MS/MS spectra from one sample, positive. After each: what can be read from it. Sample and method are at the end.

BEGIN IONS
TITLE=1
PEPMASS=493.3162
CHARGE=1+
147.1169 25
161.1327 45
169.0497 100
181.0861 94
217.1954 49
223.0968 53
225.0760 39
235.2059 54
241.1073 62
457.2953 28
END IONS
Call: The ion is C28H45O7+. Retention 6.9 min.
Annotated peaks: 147.1169 = C11H15+ | 161.1327 = C12H17+ | 169.0497 = C8H9O4+ | 181.0861 = C10H13O3+ | 217.1954 = C16H25+ | 223.0968 = C12H15O4+ | 225.0760 = C11H13O5+ | 235.2059 = C16H27O+ | 241.1073 = C12H17O5+ | 457.2953 = C28H41O5+ (loss of 2 H2O)

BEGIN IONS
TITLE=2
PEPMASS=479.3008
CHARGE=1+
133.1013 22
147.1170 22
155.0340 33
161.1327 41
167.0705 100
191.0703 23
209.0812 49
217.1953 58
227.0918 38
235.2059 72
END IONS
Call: The ion is C27H43O7+. Retention 6.8 min.
Annotated peaks: 133.1013 = C10H13+ | 147.1170 = C11H15+ | 155.0340 = C7H7O4+ | 161.1327 = C12H17+ | 167.0705 = C9H11O3+ | 191.0703 = C11H11O3+ | 209.0812 = C11H13O4+ | 217.1953 = C16H25+ | 227.0918 = C11H15O5+ | 235.2059 = C16H27O+

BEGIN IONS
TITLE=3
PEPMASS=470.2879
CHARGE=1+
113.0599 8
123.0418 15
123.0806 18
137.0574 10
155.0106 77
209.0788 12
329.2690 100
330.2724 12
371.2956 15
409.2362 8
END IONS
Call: The ion is C21H45NO8P+. Retention 6.8 min.
Annotated peaks: 113.0599 = C6H9O2+ | 123.0806 = C8H11O+ | 155.0106 = C3H8O5P+ | 329.2690 = C19H37O4+ | 409.2362 = C19H38O7P+ (loss of C2H7NO)

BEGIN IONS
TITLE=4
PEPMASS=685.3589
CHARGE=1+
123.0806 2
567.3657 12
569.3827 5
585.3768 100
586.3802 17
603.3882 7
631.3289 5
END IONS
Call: Unassigned. Retention 6.9 min.

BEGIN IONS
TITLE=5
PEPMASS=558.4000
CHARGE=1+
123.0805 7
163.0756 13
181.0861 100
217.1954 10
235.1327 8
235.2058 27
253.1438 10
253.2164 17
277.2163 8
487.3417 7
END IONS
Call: Ion C30H56NO8+, likely [M+NH4]+ of C30H52O8; structure open. Retention 6.8 min.
Annotated peaks: 123.0805 = C8H11O+ | 163.0756 = C10H11O2+ | 181.0861 = C10H13O3+ | 217.1954 = C16H25+ | 235.1327 = C14H19O3+ | 235.2058 = C16H27O+ | 253.1438 = C14H21O4+ | 253.2164 = C16H29O2+ | 277.2163 = C18H29O2+ | 487.3417 = C30H47O5+ (loss of H9NO3)

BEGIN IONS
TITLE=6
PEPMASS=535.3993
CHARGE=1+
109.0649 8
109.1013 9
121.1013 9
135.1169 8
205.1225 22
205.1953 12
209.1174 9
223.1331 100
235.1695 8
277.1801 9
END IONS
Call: The ion is C32H55O6+. Retention 6.9 min.
Annotated peaks: 109.0649 = C7H9O+ | 109.1013 = C8H13+ | 121.1013 = C9H13+ | 135.1169 = C10H15+ | 205.1225 = C13H17O2+ | 205.1953 = C15H25+ | 209.1174 = C12H17O3+ | 223.1331 = C13H19O3+ | 235.1695 = C15H23O2+ | 277.1801 = C17H25O3+

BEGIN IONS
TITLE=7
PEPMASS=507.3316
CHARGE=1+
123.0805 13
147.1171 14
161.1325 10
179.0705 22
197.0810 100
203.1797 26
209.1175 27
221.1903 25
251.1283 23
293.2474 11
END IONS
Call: The ion is C29H47O7+. Retention 6.8 min.
Annotated peaks: 123.0805 = C8H11O+ | 147.1171 = C11H15+ | 161.1325 = C12H17+ | 179.0705 = C10H11O3+ | 197.0810 = C10H13O4+ | 203.1797 = C15H23+ | 209.1175 = C12H17O3+ | 221.1903 = C15H25O+ | 251.1283 = C14H19O4+ | 293.2474 = C19H33O2+

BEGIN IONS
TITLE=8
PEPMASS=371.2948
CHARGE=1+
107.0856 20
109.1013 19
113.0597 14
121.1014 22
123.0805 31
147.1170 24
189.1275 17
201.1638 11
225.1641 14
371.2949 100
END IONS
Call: The ion is C25H39O2+. Retention 6.9 min.
Annotated peaks: 107.0856 = C8H11+ | 109.1013 = C8H13+ | 113.0597 = C6H9O2+ | 121.1014 = C9H13+ | 123.0805 = C8H11O+ | 147.1170 = C11H15+ | 189.1275 = C13H17O+ | 201.1638 = C15H21+ | 225.1641 = C17H21+ | 371.2949 = C25H39O2+ precursor

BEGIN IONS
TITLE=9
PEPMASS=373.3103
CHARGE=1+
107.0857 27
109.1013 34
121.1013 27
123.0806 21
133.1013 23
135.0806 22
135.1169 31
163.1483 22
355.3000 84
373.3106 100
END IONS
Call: The ion is C25H41O2+. Retention 6.8 min.
Annotated peaks: 107.0857 = C8H11+ | 109.1013 = C8H13+ | 121.1013 = C9H13+ | 123.0806 = C8H11O+ | 133.1013 = C10H13+ | 135.0806 = C9H11O+ | 135.1169 = C10H15+ | 163.1483 = C12H19+ | 355.3000 = C25H39O+ (loss of H2O) | 373.3106 = C25H41O2+ precursor

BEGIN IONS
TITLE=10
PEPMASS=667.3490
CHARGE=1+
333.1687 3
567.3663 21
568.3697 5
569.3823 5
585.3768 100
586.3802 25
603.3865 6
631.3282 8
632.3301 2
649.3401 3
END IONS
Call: No annotation. Retention 6.9 min.

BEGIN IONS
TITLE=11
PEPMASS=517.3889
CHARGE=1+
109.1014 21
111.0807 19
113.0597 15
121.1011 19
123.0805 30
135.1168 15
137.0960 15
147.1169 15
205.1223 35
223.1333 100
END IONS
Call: Ion formula probably C32H53O5+. Retention 6.9 min.
Annotated peaks: 109.1014 = C8H13+ | 111.0807 = C7H11O+ | 113.0597 = C6H9O2+ | 121.1011 = C9H13+ | 123.0805 = C8H11O+ | 135.1168 = C10H15+ | 137.0960 = C9H13O+ | 147.1169 = C11H15+ | 205.1223 = C13H17O2+ | 223.1333 = C13H19O3+

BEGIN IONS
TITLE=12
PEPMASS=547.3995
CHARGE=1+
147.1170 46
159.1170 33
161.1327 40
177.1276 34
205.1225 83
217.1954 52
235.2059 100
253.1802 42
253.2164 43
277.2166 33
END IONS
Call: The ion is C33H55O6+. Retention 6.9 min.
Annotated peaks: 147.1170 = C11H15+ | 159.1170 = C12H15+ | 161.1327 = C12H17+ | 177.1276 = C12H17O+ | 205.1225 = C13H17O2+ | 217.1954 = C16H25+ | 235.2059 = C16H27O+ | 253.1802 = C15H25O3+ | 253.2164 = C16H29O2+ | 277.2166 = C18H29O2+

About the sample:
Source: Variovorax sp. YR750
Instrument: Q Exactive
Study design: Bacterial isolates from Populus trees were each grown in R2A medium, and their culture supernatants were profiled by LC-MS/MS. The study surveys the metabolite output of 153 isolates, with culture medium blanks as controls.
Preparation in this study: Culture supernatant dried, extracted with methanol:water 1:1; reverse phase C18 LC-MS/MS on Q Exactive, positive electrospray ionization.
Material: culture supernatant
Strain: Variovorax sp. YR750
Extract: methanol-water (1:1)
Medium: R2A
Method: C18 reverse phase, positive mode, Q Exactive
Dataset: Populus trees 153 microbial isolates
Tags: Populus tree, Plant-microbiome
